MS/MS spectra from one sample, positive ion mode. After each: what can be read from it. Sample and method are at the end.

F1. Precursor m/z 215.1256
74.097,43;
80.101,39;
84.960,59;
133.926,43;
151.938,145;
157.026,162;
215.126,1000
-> Unassigned. It comes off at 133 s.

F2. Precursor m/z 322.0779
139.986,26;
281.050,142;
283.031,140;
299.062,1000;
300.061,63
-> No annotation. It comes off at 277 s.

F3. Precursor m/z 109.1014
55.055,68 <C4H7+ (loss of C4H6)>;
67.055,974 <C5H7+ (loss of C3H6)>;
68.058,26;
69.070,47 <C5H9+ (loss of C3H4)>;
79.054,74 <C6H7+ (loss of C2H6)>;
81.070,321 <C6H9+ (loss of C2H4)>;
87.004,167;
107.086,58;
109.101,1000 <C8H13+ (precursor)>
-> The ion is C8H13+. It comes off at 162 s.

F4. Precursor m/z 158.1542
57.070,122 <C4H9+>;
76.933,12;
88.076,13;
102.091,435 <C5H12NO+ (loss of C4H8)>;
103.095,14;
106.992,14;
116.107,13;
117.960,47;
125.003,31;
135.970,14;
158.154,1000 <C9H20NO+ (precursor)>
-> Likely formula C9H19NO ([M+H]+, ion C9H20NO+). It comes off at 275 s.

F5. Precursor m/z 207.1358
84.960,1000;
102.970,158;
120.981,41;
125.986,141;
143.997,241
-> No confident match or formula. It comes off at 254 s.

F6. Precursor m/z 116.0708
57.935,48;
70.066,1000 <C4H8N+ pyrrolinium (proline/pyrrolidine immonium)>;
71.069,32;
74.928,39;
74.938,130;
75.936,99;
92.948,55;
93.946,49;
116.071,219 <C5H10NO2+ (precursor)>
-> [M+H]+ of C5H9NO2: Proline, O=C(O)C1CCCN1. Class: Carboxylic acids and derivatives. It comes off at 14 s.
Ranked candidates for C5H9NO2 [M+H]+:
  Proline, O=C(O)C1CCCN1 (0.94)
  something else (0.06)

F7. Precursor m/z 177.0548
88.004,45;
119.049,60 <C8H7O+ (loss of C2H2O2)>;
135.045,146 <C8H7O2+ (loss of C2H2O)>;
147.192,37;
149.023,1000 <C8H5O3+ (loss of C2H4)>;
150.028,39
-> The ion is C10H9O3+. It comes off at 299 s.

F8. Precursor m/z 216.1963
57.070,18 <C4H9+>;
76.076,313 <C3H10NO+>;
81.070,14 <C6H9+>;
84.081,20 <C5H10N+>;
85.065,39 <C5H9O+>;
116.107,624 <C6H14NO+>;
117.111,15;
123.117,31 <C9H15+ (loss of C3H11NO2)>;
160.133,15;
193.029,24;
216.196,1000 <C12H26NO2+ (precursor)>
-> Level 3: related to the [M+H]+ ion of 4-Hydroxy-1-(2-hydroxyethyl)-2,2,6,6-tetramethylpiperidine, CC1(C)CC(O)CC(C)(C)N1CCO, with +CH2 (+14.0157 Da). So [M+H]+ of C12H25NO2. The formula is firmer than the structure. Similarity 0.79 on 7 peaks. It comes off at 29 s.

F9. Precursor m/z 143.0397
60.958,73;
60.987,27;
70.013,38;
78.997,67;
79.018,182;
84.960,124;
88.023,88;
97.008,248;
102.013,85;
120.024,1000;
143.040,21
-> No annotation. It comes off at 217 s.

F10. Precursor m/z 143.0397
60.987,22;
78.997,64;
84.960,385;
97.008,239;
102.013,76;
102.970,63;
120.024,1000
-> No annotation. It comes off at 96 s.

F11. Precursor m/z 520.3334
89.014,62;
89.060,1000 <C4H9O2+ (piece *CCOCCO)>;
114.064,47;
128.097,52;
133.086,614 <C6H13O3+ (piece *CCOCCOCCO)>;
143.052,50;
176.186,44;
177.112,126 <C8H17O4+ (piece *CCOCCOCCOCCO)>;
183.980,50;
198.164,51;
253.163,58;
409.707,62
-> [M+NH4]+ of C22H46O12: undecaethylene glycol, OCCOCCOCCOCCOCCOCCOCCOCCOCCOCCOCCO. Class: Organooxygen compounds. It comes off at 172 s.
Ranked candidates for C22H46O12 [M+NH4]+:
  undecaethylene glycol, OCCOCCOCCOCCOCCOCCOCCOCCOCCOCCOCCO (0.93)
  something else (0.07)

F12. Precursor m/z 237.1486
84.049,76;
90.889,58;
109.065,58 <C7H9O+>;
150.809,56;
187.082,64;
191.143,1000 <C13H19O+ (loss of CH2O2)>;
193.159,95 <C13H21O+ (loss of CO2)>;
219.139,251 <C14H19O2+ (loss of H2O)>;
237.149,231 <C14H21O3+ (precursor)>
-> Likely formula C14H20O3 ([M+H]+, ion C14H21O3+). It comes off at 290 s.

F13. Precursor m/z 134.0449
70.029,23;
70.066,103;
74.024,1000 <C2H4NO2+ (loss of C2H4O2)>;
74.938,22;
75.936,28;
87.056,52;
88.040,601 <C3H6NO2+ (loss of CH2O2)>;
116.034,75 <C4H6NO3+ (loss of H2O)>;
116.071,45;
116.962,22;
134.045,40 <C4H8NO4+ (precursor)>
-> [M+H]+ of C4H7NO4: Aspartic acid, NC(CC(=O)O)C(=O)O. Class: Carboxylic acids and derivatives. It comes off at 16 s.
Ranked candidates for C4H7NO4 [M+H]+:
  Aspartic acid, NC(CC(=O)O)C(=O)O (0.95)
  something else (0.05)

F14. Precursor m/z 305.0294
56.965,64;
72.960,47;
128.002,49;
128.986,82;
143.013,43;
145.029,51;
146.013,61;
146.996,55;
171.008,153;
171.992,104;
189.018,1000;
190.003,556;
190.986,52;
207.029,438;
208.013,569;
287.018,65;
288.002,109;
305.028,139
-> Not annotated. It comes off at 17 s.

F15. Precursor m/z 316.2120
84.081,44 <C5H10N+>;
85.065,33;
115.075,61 <C6H11O2+>;
159.066,166 <C7H11O4+>;
175.226,33;
176.091,232 <C7H14NO4+>;
178.202,33;
216.123,1000 <C10H18NO4+>;
316.212,849 <C16H30NO5+ (precursor)>
-> Likely formula C16H29NO5 ([M+H]+, ion C16H30NO5+). It comes off at 80 s.
Ranked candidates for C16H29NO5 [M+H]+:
  COC(=O)CCC(=O)OCCN1C(C)(C)CC(O)CC1(C)C (0.54)
  C=C(CC(=O)OC)OOCCN1C(C)(C)CC(O)CC1(C)C (0.06)
  COC(=O)CCC(=O)OCCN1C(C)(C)CCC(O)C1(C)C (0.03)
  something else (0.37)

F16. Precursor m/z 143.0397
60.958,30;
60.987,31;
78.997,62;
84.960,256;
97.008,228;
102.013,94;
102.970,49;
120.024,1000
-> Unknown. It comes off at 126 s.

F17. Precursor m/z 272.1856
58.066,1000 <C3H8N+>;
81.070,115 <C6H9+>;
84.081,49 <C5H10N+>;
84.960,82;
115.039,29;
123.117,272 <C9H15+>;
140.143,99 <C9H18N+>;
208.955,88;
255.284,29;
272.186,794 <C14H26NO4+ (precursor)>
-> Likely formula C14H25NO4 ([M+H]+, ion C14H26NO4+). Class: Fatty Acyls. It comes off at 135 s.
Ranked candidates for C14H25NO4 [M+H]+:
  COC(=O)CCC(=O)OC1CC(C)(C)NC(C)(C)C1 (0.25)
  CC1(C)CC(OC(=O)CCCC(=O)O)CC(C)(C)N1 (0.23)
  CC(CC(=O)OC1CC(C)(C)NC(C)(C)C1)C(=O)O (0.04)
  something else (0.48)

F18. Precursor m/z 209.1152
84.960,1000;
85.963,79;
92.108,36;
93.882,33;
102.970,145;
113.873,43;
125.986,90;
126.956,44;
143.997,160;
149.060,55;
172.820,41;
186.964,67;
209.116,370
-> No annotation. It comes off at 172 s.

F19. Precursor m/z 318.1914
70.995,37;
83.075,48;
84.081,51 <C5H10N+>;
102.091,765 <C5H12NO+>;
123.117,166 <C9H15+>;
124.987,41;
143.967,43;
161.045,44 <C6H9O5+>;
178.072,62 <C6H12NO5+>;
218.103,631 <C9H16NO5+>;
318.192,1000 <C15H28NO6+ (precursor)>
-> Ion C15H28NO6+; neutral C15H27NO6, RDBE 3; structure open. It comes off at 23 s.

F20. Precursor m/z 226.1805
55.055,126 <C4H7+>;
69.070,134 <C5H9+>;
81.070,435 <C6H9+>;
83.086,376 <C6H11+>;
84.960,156;
93.070,133 <C7H9+>;
95.086,267 <C7H11+>;
97.101,241 <C7H13+>;
107.086,252 <C8H11+>;
111.080,124 <C7H11O+>;
121.101,235 <C9H13+>;
124.113,110 <C8H14N+>;
138.128,107 <C9H16N+ (loss of C4H8O2)>;
162.007,109;
163.148,317 <C12H19+ (loss of CH5NO2)>;
180.175,1000 <C12H22N+ (loss of CH2O2)>;
181.159,106 <C12H21O+ (loss of CH3NO)>;
226.180,907 <C13H24NO2+ (precursor)>
-> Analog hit: FA 13:1;O2 | [M+H-H2O]+ | delta -0.9840 | +HN -O. That gives C13H24NO2+. Reads as O replaced by NH (such as acid to amide). The scaffold is a hypothesis. It comes off at 260 s.

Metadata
Acquired on: Q Exactive
Run details: run type: standard; material: Sigma chemical standard mixture; method: C18 reversed-phase UHPLC, Q Exactive, LC-MS/MS
Title: ONR - Primary - Standards
